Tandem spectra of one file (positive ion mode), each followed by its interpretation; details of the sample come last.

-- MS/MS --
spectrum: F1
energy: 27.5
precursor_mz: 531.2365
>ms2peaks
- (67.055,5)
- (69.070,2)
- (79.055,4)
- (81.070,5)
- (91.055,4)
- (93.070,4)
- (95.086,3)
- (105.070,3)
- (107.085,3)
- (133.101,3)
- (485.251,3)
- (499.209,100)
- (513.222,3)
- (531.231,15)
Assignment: No confident match or formula.

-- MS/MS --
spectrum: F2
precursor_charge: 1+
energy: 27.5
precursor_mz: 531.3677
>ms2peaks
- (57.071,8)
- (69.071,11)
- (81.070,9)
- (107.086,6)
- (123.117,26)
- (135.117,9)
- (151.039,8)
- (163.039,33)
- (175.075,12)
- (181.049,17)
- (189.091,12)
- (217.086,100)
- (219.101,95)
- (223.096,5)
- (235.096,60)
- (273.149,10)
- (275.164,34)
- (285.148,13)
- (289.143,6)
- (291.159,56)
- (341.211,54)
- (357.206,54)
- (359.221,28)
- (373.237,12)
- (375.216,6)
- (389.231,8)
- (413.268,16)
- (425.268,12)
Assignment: Tentative composition C32H51O6+.
Annotated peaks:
- 413.268 C26H37O4+
- 389.231 C23H33O5+
- 375.216 C22H31O5+
- 373.237 C23H33O4+
- 359.221 C22H31O4+
- 357.206 C22H29O4+
- 341.211 C22H29O3+
- 291.159 C17H23O4+
- 289.143 C17H21O4+
- 285.148 C18H21O3+
- 275.164 C17H23O3+
- 273.149 C17H21O3+
- 235.096 C13H15O4+
- 223.096 C12H15O4+
- 219.101 C13H15O3+
- 217.086 C13H13O3+
- 189.091 C12H13O2+
- 181.049 C9H9O4+
- 175.075 C11H11O2+
- 163.039 C9H7O3+
- 151.039 C8H7O3+
- 135.117 C10H15+
- 123.117 C9H15+
- 107.086 C8H11+
- 81.070 C6H9+
- 69.071 C5H9+
- 57.071 C4H9+

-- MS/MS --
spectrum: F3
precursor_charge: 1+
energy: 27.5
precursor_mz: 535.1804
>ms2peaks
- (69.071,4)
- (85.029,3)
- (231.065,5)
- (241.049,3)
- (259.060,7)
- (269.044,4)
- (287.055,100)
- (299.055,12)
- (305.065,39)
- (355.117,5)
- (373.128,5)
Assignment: Ion formula C26H31O12+; adduct and structure open.
Annotated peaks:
- 373.128 C20H21O7+
- 355.117 C20H19O6+
- 305.065 C15H13O7+
- 299.055 C16H11O6+
- 287.055 C15H11O6+
- 269.044 C15H9O5+
- 259.060 C14H11O5+
- 231.065 C13H11O4+
- 69.071 C5H9+

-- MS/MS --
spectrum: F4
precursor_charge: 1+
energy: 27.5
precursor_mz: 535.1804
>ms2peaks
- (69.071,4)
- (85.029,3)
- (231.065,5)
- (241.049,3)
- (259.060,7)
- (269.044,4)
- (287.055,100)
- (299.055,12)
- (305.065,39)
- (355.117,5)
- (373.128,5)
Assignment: Ion formula C26H31O12+; adduct and structure open.
Annotated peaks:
- 373.128 C20H21O7+
- 355.117 C20H19O6+
- 305.065 C15H13O7+
- 299.055 C16H11O6+
- 287.055 C15H11O6+
- 269.044 C15H9O5+
- 259.060 C14H11O5+
- 231.065 C13H11O4+
- 69.071 C5H9+

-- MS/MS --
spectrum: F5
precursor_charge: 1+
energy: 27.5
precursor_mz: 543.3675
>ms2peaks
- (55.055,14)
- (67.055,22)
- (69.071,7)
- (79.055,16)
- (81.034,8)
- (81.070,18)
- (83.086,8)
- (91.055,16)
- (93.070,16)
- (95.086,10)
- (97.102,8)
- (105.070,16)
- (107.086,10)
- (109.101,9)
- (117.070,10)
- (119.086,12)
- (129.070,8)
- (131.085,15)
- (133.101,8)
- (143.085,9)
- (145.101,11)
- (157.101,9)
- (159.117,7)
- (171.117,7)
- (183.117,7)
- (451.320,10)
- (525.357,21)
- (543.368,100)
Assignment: Ion formula C33H51O6+; adduct and structure open.
Annotated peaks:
- 543.368 C33H51O6+ precursor
- 525.357 C33H49O5+ (H2O lost)
- 451.320 C30H43O3+ (C3H8O3 lost)
- 183.117 C14H15+
- 171.117 C13H15+
- 159.117 C12H15+
- 157.101 C12H13+
- 145.101 C11H13+
- 143.085 C11H11+
- 133.101 C10H13+
- 131.085 C10H11+
- 129.070 C10H9+
- 119.086 C9H11+
- 117.070 C9H9+
- 109.101 C8H13+
- 107.086 C8H11+
- 105.070 C8H9+
- 97.102 C7H13+
- 95.086 C7H11+
- 93.070 C7H9+
- 91.055 C7H7+
- 83.086 C6H11+
- 81.070 C6H9+
- 81.034 C5H5O+
- 79.055 C6H7+
- 69.071 C5H9+
- 67.055 C5H7+
- 55.055 C4H7+

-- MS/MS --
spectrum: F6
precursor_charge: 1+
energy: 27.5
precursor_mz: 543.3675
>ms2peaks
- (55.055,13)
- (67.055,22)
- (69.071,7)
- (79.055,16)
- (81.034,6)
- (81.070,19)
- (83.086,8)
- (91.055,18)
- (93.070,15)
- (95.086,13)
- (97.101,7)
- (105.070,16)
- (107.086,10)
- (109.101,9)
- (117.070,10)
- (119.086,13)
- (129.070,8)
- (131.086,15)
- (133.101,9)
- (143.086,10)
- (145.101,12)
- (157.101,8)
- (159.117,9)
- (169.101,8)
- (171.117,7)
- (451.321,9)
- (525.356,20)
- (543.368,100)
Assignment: Ion formula C33H51O6+; adduct and structure open.
Annotated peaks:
- 543.368 C33H51O6+ precursor
- 525.356 C33H49O5+ (H2O lost)
- 451.321 C30H43O3+ (C3H8O3 lost)
- 171.117 C13H15+
- 169.101 C13H13+
- 159.117 C12H15+
- 157.101 C12H13+
- 145.101 C11H13+
- 143.086 C11H11+
- 133.101 C10H13+
- 131.086 C10H11+
- 129.070 C10H9+
- 119.086 C9H11+
- 117.070 C9H9+
- 109.101 C8H13+
- 107.086 C8H11+
- 105.070 C8H9+
- 97.101 C7H13+
- 95.086 C7H11+
- 93.070 C7H9+
- 91.055 C7H7+
- 83.086 C6H11+
- 81.070 C6H9+
- 81.034 C5H5O+
- 79.055 C6H7+
- 69.071 C5H9+
- 67.055 C5H7+
- 55.055 C4H7+

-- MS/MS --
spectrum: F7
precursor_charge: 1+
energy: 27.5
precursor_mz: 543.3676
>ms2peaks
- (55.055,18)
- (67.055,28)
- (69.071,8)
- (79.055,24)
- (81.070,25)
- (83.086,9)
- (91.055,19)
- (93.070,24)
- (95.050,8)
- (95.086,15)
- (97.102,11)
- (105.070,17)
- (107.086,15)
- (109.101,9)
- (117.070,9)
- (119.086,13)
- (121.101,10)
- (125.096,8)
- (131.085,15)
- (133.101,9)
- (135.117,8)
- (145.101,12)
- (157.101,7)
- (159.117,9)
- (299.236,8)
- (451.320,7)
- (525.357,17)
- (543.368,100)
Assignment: Ion formula C33H51O6+; adduct and structure open.
Annotated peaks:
- 543.368 C33H51O6+ precursor
- 525.357 C33H49O5+ (H2O lost)
- 451.320 C30H43O3+ (C3H8O3 lost)
- 299.236 C21H31O+
- 159.117 C12H15+
- 157.101 C12H13+
- 145.101 C11H13+
- 135.117 C10H15+
- 133.101 C10H13+
- 131.085 C10H11+
- 125.096 C8H13O+
- 121.101 C9H13+
- 119.086 C9H11+
- 117.070 C9H9+
- 109.101 C8H13+
- 107.086 C8H11+
- 105.070 C8H9+
- 97.102 C7H13+
- 95.086 C7H11+
- 95.050 C6H7O+
- 93.070 C7H9+
- 91.055 C7H7+
- 83.086 C6H11+
- 81.070 C6H9+
- 79.055 C6H7+
- 69.071 C5H9+
- 67.055 C5H7+
- 55.055 C4H7+

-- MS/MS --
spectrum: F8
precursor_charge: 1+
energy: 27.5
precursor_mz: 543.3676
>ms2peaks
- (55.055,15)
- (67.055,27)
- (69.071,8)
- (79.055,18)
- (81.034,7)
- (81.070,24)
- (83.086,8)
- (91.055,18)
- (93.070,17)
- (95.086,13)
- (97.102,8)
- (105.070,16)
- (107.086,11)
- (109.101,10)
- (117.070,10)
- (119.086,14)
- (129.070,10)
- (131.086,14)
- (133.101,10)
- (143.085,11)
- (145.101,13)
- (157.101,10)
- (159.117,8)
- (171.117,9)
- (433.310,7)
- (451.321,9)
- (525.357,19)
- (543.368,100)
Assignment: Ion formula C33H51O6+; adduct and structure open.
Annotated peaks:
- 543.368 C33H51O6+ precursor
- 525.357 C33H49O5+ (H2O lost)
- 451.321 C30H43O3+ (C3H8O3 lost)
- 433.310 C30H41O2+
- 171.117 C13H15+
- 159.117 C12H15+
- 157.101 C12H13+
- 145.101 C11H13+
- 143.085 C11H11+
- 133.101 C10H13+
- 131.086 C10H11+
- 129.070 C10H9+
- 119.086 C9H11+
- 117.070 C9H9+
- 109.101 C8H13+
- 107.086 C8H11+
- 105.070 C8H9+
- 97.102 C7H13+
- 95.086 C7H11+
- 93.070 C7H9+
- 91.055 C7H7+
- 83.086 C6H11+
- 81.070 C6H9+
- 81.034 C5H5O+
- 79.055 C6H7+
- 69.071 C5H9+
- 67.055 C5H7+
- 55.055 C4H7+

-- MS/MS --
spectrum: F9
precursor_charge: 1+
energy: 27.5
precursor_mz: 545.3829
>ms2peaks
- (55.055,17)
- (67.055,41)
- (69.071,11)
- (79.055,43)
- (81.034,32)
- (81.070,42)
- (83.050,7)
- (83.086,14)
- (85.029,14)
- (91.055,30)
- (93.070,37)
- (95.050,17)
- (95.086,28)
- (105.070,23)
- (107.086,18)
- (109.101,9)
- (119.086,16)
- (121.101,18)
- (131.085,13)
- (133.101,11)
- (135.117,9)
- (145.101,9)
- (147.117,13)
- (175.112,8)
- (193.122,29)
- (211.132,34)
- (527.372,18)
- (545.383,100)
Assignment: Ion formula C33H53O6+; adduct and structure open.
Annotated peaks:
- 545.383 C33H53O6+ precursor
- 527.372 C33H51O5+ (H2O lost)
- 211.132 C12H19O3+
- 193.122 C12H17O2+
- 175.112 C12H15O+
- 147.117 C11H15+
- 145.101 C11H13+
- 135.117 C10H15+
- 133.101 C10H13+
- 131.085 C10H11+
- 121.101 C9H13+
- 119.086 C9H11+
- 109.101 C8H13+
- 107.086 C8H11+
- 105.070 C8H9+
- 95.086 C7H11+
- 95.050 C6H7O+
- 93.070 C7H9+
- 91.055 C7H7+
- 85.029 C4H5O2+
- 83.086 C6H11+
- 83.050 C5H7O+
- 81.070 C6H9+
- 81.034 C5H5O+
- 79.055 C6H7+
- 69.071 C5H9+
- 67.055 C5H7+
- 55.055 C4H7+

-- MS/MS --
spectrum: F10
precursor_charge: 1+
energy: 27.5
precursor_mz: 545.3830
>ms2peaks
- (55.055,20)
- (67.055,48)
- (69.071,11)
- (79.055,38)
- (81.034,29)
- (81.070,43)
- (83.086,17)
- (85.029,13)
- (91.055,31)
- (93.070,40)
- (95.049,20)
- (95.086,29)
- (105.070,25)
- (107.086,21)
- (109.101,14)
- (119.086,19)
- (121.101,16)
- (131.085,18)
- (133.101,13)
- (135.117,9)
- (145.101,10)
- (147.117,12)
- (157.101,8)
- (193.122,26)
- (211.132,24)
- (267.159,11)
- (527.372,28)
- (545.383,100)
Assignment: Ion formula C33H53O6+; adduct and structure open.
Annotated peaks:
- 545.383 C33H53O6+ precursor
- 527.372 C33H51O5+ (H2O lost)
- 267.159 C15H23O4+
- 211.132 C12H19O3+
- 193.122 C12H17O2+
- 157.101 C12H13+
- 147.117 C11H15+
- 145.101 C11H13+
- 135.117 C10H15+
- 133.101 C10H13+
- 131.085 C10H11+
- 121.101 C9H13+
- 119.086 C9H11+
- 109.101 C8H13+
- 107.086 C8H11+
- 105.070 C8H9+
- 95.086 C7H11+
- 95.049 C6H7O+
- 93.070 C7H9+
- 91.055 C7H7+
- 85.029 C4H5O2+
- 83.086 C6H11+
- 81.070 C6H9+
- 81.034 C5H5O+
- 79.055 C6H7+
- 69.071 C5H9+
- 67.055 C5H7+
- 55.055 C4H7+

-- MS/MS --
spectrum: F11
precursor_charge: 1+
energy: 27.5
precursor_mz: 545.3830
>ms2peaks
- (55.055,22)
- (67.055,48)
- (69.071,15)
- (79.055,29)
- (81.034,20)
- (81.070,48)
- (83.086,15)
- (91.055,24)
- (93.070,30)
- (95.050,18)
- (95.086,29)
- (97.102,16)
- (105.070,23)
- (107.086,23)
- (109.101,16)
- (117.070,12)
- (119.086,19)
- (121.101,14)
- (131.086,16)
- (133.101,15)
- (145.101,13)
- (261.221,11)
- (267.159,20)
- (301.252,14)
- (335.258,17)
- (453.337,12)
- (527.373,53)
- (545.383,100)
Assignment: Ion formula C33H53O6+; adduct and structure open.
Annotated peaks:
- 545.383 C33H53O6+ precursor
- 527.373 C33H51O5+ (H2O lost)
- 453.337 C30H45O3+ (C3H8O3 lost)
- 335.258 C21H35O3+
- 301.252 C21H33O+
- 267.159 C15H23O4+
- 261.221 C18H29O+
- 145.101 C11H13+
- 133.101 C10H13+
- 131.086 C10H11+
- 121.101 C9H13+
- 119.086 C9H11+
- 117.070 C9H9+
- 109.101 C8H13+
- 107.086 C8H11+
- 105.070 C8H9+
- 97.102 C7H13+
- 95.086 C7H11+
- 95.050 C6H7O+
- 93.070 C7H9+
- 91.055 C7H7+
- 83.086 C6H11+
- 81.070 C6H9+
- 81.034 C5H5O+
- 79.055 C6H7+
- 69.071 C5H9+
- 67.055 C5H7+
- 55.055 C4H7+

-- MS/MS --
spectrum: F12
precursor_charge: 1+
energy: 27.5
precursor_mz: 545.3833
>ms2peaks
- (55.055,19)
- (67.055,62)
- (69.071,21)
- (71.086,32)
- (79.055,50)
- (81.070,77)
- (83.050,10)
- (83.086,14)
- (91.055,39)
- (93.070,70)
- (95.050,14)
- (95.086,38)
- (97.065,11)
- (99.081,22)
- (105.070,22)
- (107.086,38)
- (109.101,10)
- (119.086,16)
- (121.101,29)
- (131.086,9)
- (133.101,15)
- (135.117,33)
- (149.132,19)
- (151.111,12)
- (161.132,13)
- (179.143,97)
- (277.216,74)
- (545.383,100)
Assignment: Ion formula C33H53O6+; adduct and structure open.
Annotated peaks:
- 545.383 C33H53O6+ precursor
- 277.216 C18H29O2+
- 179.143 C12H19O+
- 161.132 C12H17+
- 151.111 C10H15O+
- 149.132 C11H17+
- 135.117 C10H15+
- 133.101 C10H13+
- 131.086 C10H11+
- 121.101 C9H13+
- 119.086 C9H11+
- 109.101 C8H13+
- 107.086 C8H11+
- 105.070 C8H9+
- 99.081 C6H11O+
- 97.065 C6H9O+
- 95.086 C7H11+
- 95.050 C6H7O+
- 93.070 C7H9+
- 91.055 C7H7+
- 83.086 C6H11+
- 83.050 C5H7O+
- 81.070 C6H9+
- 79.055 C6H7+
- 71.086 C5H11+
- 69.071 C5H9+
- 67.055 C5H7+
- 55.055 C4H7+

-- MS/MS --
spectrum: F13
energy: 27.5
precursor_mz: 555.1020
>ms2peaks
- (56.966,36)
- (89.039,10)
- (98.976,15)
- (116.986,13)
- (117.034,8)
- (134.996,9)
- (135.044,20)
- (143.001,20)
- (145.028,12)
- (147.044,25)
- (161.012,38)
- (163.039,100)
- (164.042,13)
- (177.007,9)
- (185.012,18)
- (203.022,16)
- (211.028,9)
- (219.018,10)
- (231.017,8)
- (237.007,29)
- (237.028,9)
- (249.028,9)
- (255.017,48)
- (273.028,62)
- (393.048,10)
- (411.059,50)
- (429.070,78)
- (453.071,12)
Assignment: No confident match or formula.

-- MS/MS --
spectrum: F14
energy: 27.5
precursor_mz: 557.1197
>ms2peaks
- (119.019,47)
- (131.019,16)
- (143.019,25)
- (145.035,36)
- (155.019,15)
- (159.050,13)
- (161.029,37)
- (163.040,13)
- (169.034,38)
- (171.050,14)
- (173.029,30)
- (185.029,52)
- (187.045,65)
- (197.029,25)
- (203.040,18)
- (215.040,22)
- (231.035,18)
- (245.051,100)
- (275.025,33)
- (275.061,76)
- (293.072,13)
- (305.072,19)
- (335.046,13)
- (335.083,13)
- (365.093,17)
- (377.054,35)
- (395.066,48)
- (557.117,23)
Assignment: Not annotated.

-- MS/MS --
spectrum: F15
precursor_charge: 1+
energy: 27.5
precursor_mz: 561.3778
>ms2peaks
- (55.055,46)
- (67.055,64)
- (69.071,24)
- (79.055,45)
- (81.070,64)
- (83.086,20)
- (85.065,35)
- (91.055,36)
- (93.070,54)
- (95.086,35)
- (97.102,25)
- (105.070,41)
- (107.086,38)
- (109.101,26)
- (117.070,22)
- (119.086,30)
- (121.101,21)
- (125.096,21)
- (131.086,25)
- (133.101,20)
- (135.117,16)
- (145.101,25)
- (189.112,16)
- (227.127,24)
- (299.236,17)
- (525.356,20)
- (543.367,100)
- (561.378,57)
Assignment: Ion C33H53O7+, likely [M+H]+ of C33H52O7; structure open.
Annotated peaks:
- 561.378 C33H53O7+ precursor
- 543.367 C33H51O6+ (H2O lost)
- 227.127 C12H19O4+
- 189.112 C9H17O4+
- 145.101 C11H13+
- 135.117 C10H15+
- 133.101 C10H13+
- 131.086 C10H11+
- 125.096 C8H13O+
- 121.101 C9H13+
- 119.086 C9H11+
- 117.070 C9H9+
- 109.101 C8H13+
- 107.086 C8H11+
- 105.070 C8H9+
- 97.102 C7H13+
- 95.086 C7H11+
- 93.070 C7H9+
- 91.055 C7H7+
- 85.065 C5H9O+
- 83.086 C6H11+
- 81.070 C6H9+
- 79.055 C6H7+
- 69.071 C5H9+
- 67.055 C5H7+
- 55.055 C4H7+

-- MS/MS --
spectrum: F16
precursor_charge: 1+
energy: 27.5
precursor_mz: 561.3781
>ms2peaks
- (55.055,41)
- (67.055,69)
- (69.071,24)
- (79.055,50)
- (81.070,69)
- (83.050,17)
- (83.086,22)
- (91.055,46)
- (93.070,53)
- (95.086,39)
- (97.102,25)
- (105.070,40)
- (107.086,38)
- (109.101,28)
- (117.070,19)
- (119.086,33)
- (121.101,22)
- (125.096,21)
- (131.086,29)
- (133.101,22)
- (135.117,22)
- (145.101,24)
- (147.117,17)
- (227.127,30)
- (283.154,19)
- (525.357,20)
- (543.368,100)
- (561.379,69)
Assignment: Ion formula C33H53O7+; adduct and structure open.
Annotated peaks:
- 561.379 C33H53O7+ precursor
- 543.368 C33H51O6+ (H2O lost)
- 525.357 C33H49O5+ (2 H2O lost)
- 283.154 C15H23O5+
- 227.127 C12H19O4+
- 147.117 C11H15+
- 145.101 C11H13+
- 135.117 C10H15+
- 133.101 C10H13+
- 131.086 C10H11+
- 125.096 C8H13O+
- 121.101 C9H13+
- 119.086 C9H11+
- 117.070 C9H9+
- 109.101 C8H13+
- 107.086 C8H11+
- 105.070 C8H9+
- 97.102 C7H13+
- 95.086 C7H11+
- 93.070 C7H9+
- 91.055 C7H7+
- 83.086 C6H11+
- 83.050 C5H7O+
- 81.070 C6H9+
- 79.055 C6H7+
- 69.071 C5H9+
- 67.055 C5H7+
- 55.055 C4H7+

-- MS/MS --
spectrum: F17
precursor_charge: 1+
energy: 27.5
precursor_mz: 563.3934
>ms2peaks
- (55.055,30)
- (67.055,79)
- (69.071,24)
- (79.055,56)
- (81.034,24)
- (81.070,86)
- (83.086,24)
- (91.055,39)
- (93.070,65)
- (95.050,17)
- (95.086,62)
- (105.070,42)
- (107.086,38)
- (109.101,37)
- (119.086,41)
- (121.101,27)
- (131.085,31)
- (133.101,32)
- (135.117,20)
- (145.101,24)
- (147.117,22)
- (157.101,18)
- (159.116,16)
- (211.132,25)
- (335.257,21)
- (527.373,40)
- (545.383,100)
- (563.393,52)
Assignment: Ion formula C33H55O7+; adduct and structure open.
Annotated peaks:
- 563.393 C33H55O7+ precursor
- 545.383 C33H53O6+ (H2O lost)
- 527.373 C33H51O5+ (2 H2O lost)
- 335.257 C21H35O3+
- 211.132 C12H19O3+
- 159.116 C12H15+
- 157.101 C12H13+
- 147.117 C11H15+
- 145.101 C11H13+
- 135.117 C10H15+
- 133.101 C10H13+
- 131.085 C10H11+
- 121.101 C9H13+
- 119.086 C9H11+
- 109.101 C8H13+
- 107.086 C8H11+
- 105.070 C8H9+
- 95.086 C7H11+
- 95.050 C6H7O+
- 93.070 C7H9+
- 91.055 C7H7+
- 83.086 C6H11+
- 81.070 C6H9+
- 81.034 C5H5O+
- 79.055 C6H7+
- 69.071 C5H9+
- 67.055 C5H7+
- 55.055 C4H7+

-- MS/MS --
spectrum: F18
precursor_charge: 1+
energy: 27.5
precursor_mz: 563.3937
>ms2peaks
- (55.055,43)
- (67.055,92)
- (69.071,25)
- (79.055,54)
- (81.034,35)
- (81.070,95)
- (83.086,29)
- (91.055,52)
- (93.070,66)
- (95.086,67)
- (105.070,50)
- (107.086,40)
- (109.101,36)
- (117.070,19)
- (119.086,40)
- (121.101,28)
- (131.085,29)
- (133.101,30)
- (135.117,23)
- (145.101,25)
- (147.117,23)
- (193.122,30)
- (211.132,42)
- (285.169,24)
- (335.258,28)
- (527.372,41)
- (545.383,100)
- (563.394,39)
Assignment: Ion formula C33H55O7+; adduct and structure open.
Annotated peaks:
- 563.394 C33H55O7+ precursor
- 545.383 C33H53O6+ (H2O lost)
- 527.372 C33H51O5+ (2 H2O lost)
- 335.258 C21H35O3+
- 285.169 C15H25O5+
- 211.132 C12H19O3+
- 193.122 C12H17O2+
- 147.117 C11H15+
- 145.101 C11H13+
- 135.117 C10H15+
- 133.101 C10H13+
- 131.085 C10H11+
- 121.101 C9H13+
- 119.086 C9H11+
- 117.070 C9H9+
- 109.101 C8H13+
- 107.086 C8H11+
- 105.070 C8H9+
- 95.086 C7H11+
- 93.070 C7H9+
- 91.055 C7H7+
- 83.086 C6H11+
- 81.070 C6H9+
- 81.034 C5H5O+
- 79.055 C6H7+
- 69.071 C5H9+
- 67.055 C5H7+
- 55.055 C4H7+

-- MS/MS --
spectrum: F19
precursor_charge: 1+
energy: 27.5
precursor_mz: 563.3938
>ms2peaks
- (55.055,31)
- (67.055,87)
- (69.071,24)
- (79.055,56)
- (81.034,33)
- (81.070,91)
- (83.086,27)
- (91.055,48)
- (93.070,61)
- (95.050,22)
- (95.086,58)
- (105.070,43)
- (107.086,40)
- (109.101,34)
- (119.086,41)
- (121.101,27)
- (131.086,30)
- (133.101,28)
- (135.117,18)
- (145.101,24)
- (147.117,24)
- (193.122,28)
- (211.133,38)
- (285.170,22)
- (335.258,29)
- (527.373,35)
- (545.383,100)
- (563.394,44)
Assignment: Ion formula C33H55O7+; adduct and structure open.
Annotated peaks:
- 563.394 C33H55O7+ precursor
- 545.383 C33H53O6+ (H2O lost)
- 527.373 C33H51O5+ (2 H2O lost)
- 335.258 C21H35O3+
- 285.170 C15H25O5+
- 211.133 C12H19O3+
- 193.122 C12H17O2+
- 147.117 C11H15+
- 145.101 C11H13+
- 135.117 C10H15+
- 133.101 C10H13+
- 131.086 C10H11+
- 121.101 C9H13+
- 119.086 C9H11+
- 109.101 C8H13+
- 107.086 C8H11+
- 105.070 C8H9+
- 95.086 C7H11+
- 95.050 C6H7O+
- 93.070 C7H9+
- 91.055 C7H7+
- 83.086 C6H11+
- 81.070 C6H9+
- 81.034 C5H5O+
- 79.055 C6H7+
- 69.071 C5H9+
- 67.055 C5H7+
- 55.055 C4H7+

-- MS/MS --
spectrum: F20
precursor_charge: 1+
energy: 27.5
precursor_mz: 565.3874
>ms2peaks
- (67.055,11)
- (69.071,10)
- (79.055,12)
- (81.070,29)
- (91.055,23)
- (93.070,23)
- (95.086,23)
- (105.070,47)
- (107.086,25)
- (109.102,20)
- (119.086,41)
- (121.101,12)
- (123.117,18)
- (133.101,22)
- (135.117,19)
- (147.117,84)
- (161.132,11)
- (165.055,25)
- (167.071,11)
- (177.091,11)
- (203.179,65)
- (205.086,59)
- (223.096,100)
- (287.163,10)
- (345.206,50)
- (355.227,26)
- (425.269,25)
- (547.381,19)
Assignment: Ion formula C36H53O5+; adduct and structure open. Likely class: Prenol lipids.
Annotated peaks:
- 425.269 C27H37O4+
- 355.227 C23H31O3+
- 345.206 C21H29O4+
- 223.096 C12H15O4+
- 205.086 C12H13O3+
- 203.179 C15H23+
- 177.091 C11H13O2+
- 167.071 C9H11O3+
- 165.055 C9H9O3+
- 161.132 C12H17+
- 147.117 C11H15+
- 135.117 C10H15+
- 133.101 C10H13+
- 123.117 C9H15+
- 121.101 C9H13+
- 119.086 C9H11+
- 109.102 C8H13+
- 107.086 C8H11+
- 105.070 C8H9+
- 95.086 C7H11+
- 93.070 C7H9+
- 91.055 C7H7+
- 81.070 C6H9+
- 79.055 C6H7+
- 69.071 C5H9+
- 67.055 C5H7+

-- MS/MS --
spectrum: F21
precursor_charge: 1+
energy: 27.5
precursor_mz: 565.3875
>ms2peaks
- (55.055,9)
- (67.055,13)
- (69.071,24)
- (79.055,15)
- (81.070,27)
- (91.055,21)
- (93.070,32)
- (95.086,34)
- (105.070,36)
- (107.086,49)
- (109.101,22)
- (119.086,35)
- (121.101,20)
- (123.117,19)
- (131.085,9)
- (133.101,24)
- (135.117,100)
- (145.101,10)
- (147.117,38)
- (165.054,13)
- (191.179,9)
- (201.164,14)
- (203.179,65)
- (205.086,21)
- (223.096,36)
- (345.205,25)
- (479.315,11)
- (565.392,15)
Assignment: Ion formula C36H53O5+; adduct and structure open. Likely class: Prenol lipids.
Annotated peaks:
- 565.392 C36H53O5+ precursor
- 479.315 C31H43O4+ (C5H10O lost)
- 345.205 C21H29O4+
- 223.096 C12H15O4+
- 205.086 C12H13O3+
- 203.179 C15H23+
- 201.164 C15H21+
- 191.179 C14H23+
- 165.054 C9H9O3+
- 147.117 C11H15+
- 145.101 C11H13+
- 135.117 C10H15+
- 133.101 C10H13+
- 131.085 C10H11+
- 123.117 C9H15+
- 121.101 C9H13+
- 119.086 C9H11+
- 109.101 C8H13+
- 107.086 C8H11+
- 105.070 C8H9+
- 95.086 C7H11+
- 93.070 C7H9+
- 91.055 C7H7+
- 81.070 C6H9+
- 79.055 C6H7+
- 69.071 C5H9+
- 67.055 C5H7+
- 55.055 C4H7+

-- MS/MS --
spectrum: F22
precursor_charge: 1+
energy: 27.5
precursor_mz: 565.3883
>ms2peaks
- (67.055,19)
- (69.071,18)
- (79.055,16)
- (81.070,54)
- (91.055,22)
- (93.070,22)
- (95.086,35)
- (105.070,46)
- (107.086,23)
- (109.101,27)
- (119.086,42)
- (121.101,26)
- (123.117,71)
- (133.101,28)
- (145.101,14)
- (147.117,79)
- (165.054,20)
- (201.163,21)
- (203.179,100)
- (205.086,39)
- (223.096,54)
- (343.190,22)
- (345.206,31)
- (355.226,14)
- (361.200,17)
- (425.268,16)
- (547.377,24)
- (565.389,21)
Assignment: Ion formula C36H53O5+; adduct and structure open.
Annotated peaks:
- 565.389 C36H53O5+ precursor
- 547.377 C36H51O4+ (H2O lost)
- 425.268 C27H37O4+
- 361.200 C21H29O5+
- 355.226 C23H31O3+
- 345.206 C21H29O4+
- 343.190 C21H27O4+
- 223.096 C12H15O4+
- 205.086 C12H13O3+
- 203.179 C15H23+
- 201.163 C15H21+
- 165.054 C9H9O3+
- 147.117 C11H15+
- 145.101 C11H13+
- 133.101 C10H13+
- 123.117 C9H15+
- 121.101 C9H13+
- 119.086 C9H11+
- 109.101 C8H13+
- 107.086 C8H11+
- 105.070 C8H9+
- 95.086 C7H11+
- 93.070 C7H9+
- 91.055 C7H7+
- 81.070 C6H9+
- 79.055 C6H7+
- 69.071 C5H9+
- 67.055 C5H7+

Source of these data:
Organism listed for the study: Hypericum longistylum
Mass spectrometer: Q Exactive
Data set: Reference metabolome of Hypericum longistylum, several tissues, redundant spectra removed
